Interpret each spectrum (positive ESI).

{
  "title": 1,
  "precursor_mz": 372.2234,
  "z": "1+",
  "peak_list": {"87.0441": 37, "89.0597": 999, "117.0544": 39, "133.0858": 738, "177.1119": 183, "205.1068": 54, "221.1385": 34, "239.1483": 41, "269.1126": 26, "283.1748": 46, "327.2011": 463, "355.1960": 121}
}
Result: C15H34NO9+; most likely C15H30O9 as [M+NH4]+. No structure assigned. Estimated probability 0.96. RT 2.5 min.
Structure candidates for C15H30O9 [M+NH4]+, most likely first: O=C(O)CCOCCOCCOCCOCCOCCOCCO: 43%; COC(=O)COCCOCCOCCOCCOCCOCCO: 9%; other: 48%
Annotated peaks: 89.0597: C4H9O2+; 133.0858: C6H13O3+; 177.1119: C8H17O4+; 239.1483: C10H23O6+; 283.1748: C12H27O7+ loss of C3H7NO2; 327.2011: C14H31O8+ loss of CH3NO; 355.1960: C15H31O9+ loss of NH3

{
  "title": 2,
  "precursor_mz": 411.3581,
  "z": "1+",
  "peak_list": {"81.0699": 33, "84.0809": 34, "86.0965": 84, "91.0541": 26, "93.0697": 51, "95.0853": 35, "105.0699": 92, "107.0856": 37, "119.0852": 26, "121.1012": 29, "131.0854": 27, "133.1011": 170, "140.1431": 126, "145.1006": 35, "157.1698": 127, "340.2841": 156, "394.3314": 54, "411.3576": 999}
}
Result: Ion formula probably C24H47N2O3+. Estimated probability 0.83. RT 2.5 min.
Annotated peaks: 81.0699: C6H9+; 84.0809: C5H10N+; 86.0965: C5H12N+; 91.0541: C7H7+; 93.0697: C7H9+; 95.0853: C7H11+; 105.0699: C8H9+; 107.0856: C8H11+; 119.0852: C9H11+; 121.1012: C9H13+; 131.0854: C10H11+; 133.1011: C10H13+; 140.1431: C9H18N+; 145.1006: C11H13+; 157.1698: C9H21N2+; 340.2841: C20H38NO3+ loss of C4H9N; 394.3314: C24H44NO3+ loss of NH3; 411.3576: C24H47N2O3+ (precursor)

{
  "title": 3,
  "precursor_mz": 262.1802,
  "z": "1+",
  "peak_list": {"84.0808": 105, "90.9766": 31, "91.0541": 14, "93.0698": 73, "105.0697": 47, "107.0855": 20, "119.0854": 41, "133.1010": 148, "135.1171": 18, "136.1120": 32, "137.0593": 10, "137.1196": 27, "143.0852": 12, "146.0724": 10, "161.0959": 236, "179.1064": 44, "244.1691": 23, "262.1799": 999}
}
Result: Composition C16H24NO2+; not identified further. Estimated probability 0.99. RT 2.5 min.
Annotated peaks: 84.0808: C5H10N+; 91.0541: C7H7+; 93.0698: C7H9+; 105.0697: C8H9+; 107.0855: C8H11+; 119.0854: C9H11+; 133.1010: C10H13+; 135.1171: C10H15+; 136.1120: C9H14N+; 137.0593: C8H9O2+; 143.0852: C11H11+; 161.0959: C11H13O+; 179.1064: C11H15O2+ loss of C5H9N; 244.1691: C16H22NO+ loss of H2O; 262.1799: C16H24NO2+ (precursor)

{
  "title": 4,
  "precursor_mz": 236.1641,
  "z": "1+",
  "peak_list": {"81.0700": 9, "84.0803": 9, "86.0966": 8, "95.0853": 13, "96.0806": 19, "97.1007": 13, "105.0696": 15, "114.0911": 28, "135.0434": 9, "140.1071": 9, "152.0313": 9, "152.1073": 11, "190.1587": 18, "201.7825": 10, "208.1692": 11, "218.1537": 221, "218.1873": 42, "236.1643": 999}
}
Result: Composition C14H22NO2+; not identified further. Estimated probability 0.98. RT 2.5 min.
Annotated peaks: 81.0700: C6H9+; 84.0803: C5H10N+; 95.0853: C7H11+; 96.0806: C6H10N+; 97.1007: C7H13+; 105.0696: C8H9+; 114.0911: C6H12NO+; 135.0434: C8H7O2+; 140.1071: C8H14NO+ loss of C6H8O; 152.1073: C9H14NO+ loss of C5H8O; 190.1587: C13H20N+ loss of CH2O2; 208.1692: C13H22NO+ loss of CO; 218.1537: C14H20NO+ loss of H2O; 236.1643: C14H22NO2+ (precursor)

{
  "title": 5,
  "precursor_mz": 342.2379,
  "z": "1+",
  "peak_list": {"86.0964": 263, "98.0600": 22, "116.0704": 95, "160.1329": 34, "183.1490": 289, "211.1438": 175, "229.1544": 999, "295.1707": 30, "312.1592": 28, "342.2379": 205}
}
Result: Level 2: diprotin A | C17H31N3O4 | [M+H]+ | CCC(C)C(N)C(=O)N1CCCC1C(=O)NC(C(=O)O)C(C)CC Isomers are not excluded. RT 2.6 min.
Annotated peaks: 86.0964: C5H12N+; 98.0600: C5H8NO+; 183.1490: C10H19N2O+; 211.1438: C11H19N2O2+; 229.1544: C11H21N2O3+; 342.2379: C17H32N3O4+ (precursor)

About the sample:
Organism: Tunicata
MS platform: 6545 Q-TOF LC/MS
Preparation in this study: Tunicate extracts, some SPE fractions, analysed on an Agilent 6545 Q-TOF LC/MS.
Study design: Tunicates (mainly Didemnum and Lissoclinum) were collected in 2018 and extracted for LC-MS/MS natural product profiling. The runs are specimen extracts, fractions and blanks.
Material: tunicate
Method: Agilent 6545 Q-TOF LC/MS
Title: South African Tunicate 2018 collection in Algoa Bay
